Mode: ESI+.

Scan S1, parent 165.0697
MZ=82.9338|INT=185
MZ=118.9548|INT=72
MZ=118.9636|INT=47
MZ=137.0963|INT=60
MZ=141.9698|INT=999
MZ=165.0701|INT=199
Unassigned. Elutes at 449 s.

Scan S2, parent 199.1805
MZ=72.0448|INT=54 [C3H6NO+]
MZ=74.0970|INT=999 [C4H12N+]
MZ=83.0861|INT=84 [C6H11+]
MZ=100.0761|INT=281 [C5H10NO+]
MZ=199.1805|INT=255 [C11H23N2O+ precursor]
C11H23N2O+; most likely C11H22N2O as [M+H]+. No structure assigned. Class: Organic carbonic acids and derivatives. Estimated probability 0.96. Elutes at 445 s.
Ranked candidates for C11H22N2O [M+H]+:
  3-cyclohexyl-1,1-diethylurea, CCN(CC)C(=O)NC1CCCCC1: 20%
  other: 80%

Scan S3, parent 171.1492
MZ=55.0549|INT=92 [C4H7+]
MZ=72.0450|INT=823 [C3H6NO+]
MZ=83.0861|INT=240 [C6H11+]
MZ=89.0714|INT=999 [C3H9N2O+]
MZ=171.1492|INT=875 [C9H19N2O+ precursor]
C9H19N2O+; most likely C9H18N2O as [M+H]+. No structure assigned. Estimated probability 0.91. Elutes at 443 s.
Ranked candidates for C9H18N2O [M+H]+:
  3-Cyclohexyl-1,1-dimethylurea, CN(C)C(=O)NC1CCCCC1: 28%
  other: 72%

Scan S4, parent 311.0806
MZ=68.0501|INT=65 [C4H6N+]
MZ=92.0499|INT=218 [C6H6N+]
MZ=108.0447|INT=467 [C6H6NO+]
MZ=154.0612|INT=51 [C6H8N3O2+]
MZ=155.0689|INT=76
MZ=156.0114|INT=791 [C6H6NO2S+]
MZ=156.0767|INT=999 [C6H10N3O2+]
MZ=173.0583|INT=51
MZ=218.0230|INT=130 [C6H8N3O4S+]
MZ=230.0799|INT=43
MZ=245.1032|INT=214 [C12H13N4O2+]
MZ=311.0806|INT=688 [C12H15N4O4S+ precursor]
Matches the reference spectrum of Sulfadimethoxine. Formula C12H14N4O4S, ion [M+H]+, structure COc1cc(NS(=O)(=O)c2ccc(N)cc2)nc(OC)n1. The spectrum does not separate it from Sulfadoxine (COc1ncnc(NS(=O)(=O)c2ccc(N)cc2)c1OC). Elutes at 444 s.

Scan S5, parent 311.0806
MZ=68.0501|INT=74
MZ=92.0499|INT=141 [C6H6N+]
MZ=108.0447|INT=465 [C6H6NO+]
MZ=154.0611|INT=47 [C6H8N3O2+]
MZ=155.0689|INT=74
MZ=156.0114|INT=805 [C6H6NO2S+]
MZ=156.0767|INT=999 [C6H10N3O2+]
MZ=173.0584|INT=48
MZ=218.0230|INT=139 [C6H8N3O4S+]
MZ=230.0795|INT=44
MZ=245.1032|INT=231 [C12H13N4O2+]
MZ=311.0806|INT=717 [C12H15N4O4S+ precursor]
Sulfadimethoxine, C12H14N4O4S, [M+H]+, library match (level 2). SMILES COc1cc(NS(=O)(=O)c2ccc(N)cc2)nc(OC)n1 Could also be Sulfadoxine (COc1ncnc(NS(=O)(=O)c2ccc(N)cc2)c1OC). Elutes at 449 s.

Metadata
Instrument: Q Exactive HF
Study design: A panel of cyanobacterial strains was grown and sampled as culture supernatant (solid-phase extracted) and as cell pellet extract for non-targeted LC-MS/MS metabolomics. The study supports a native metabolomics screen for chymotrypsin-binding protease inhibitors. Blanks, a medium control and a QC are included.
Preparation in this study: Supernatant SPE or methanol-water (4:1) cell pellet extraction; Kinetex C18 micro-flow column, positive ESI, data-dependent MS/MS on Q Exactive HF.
Run details: run type: pooled QC; method: C18 reverse phase, positive ESI, Q Exactive HF
Project: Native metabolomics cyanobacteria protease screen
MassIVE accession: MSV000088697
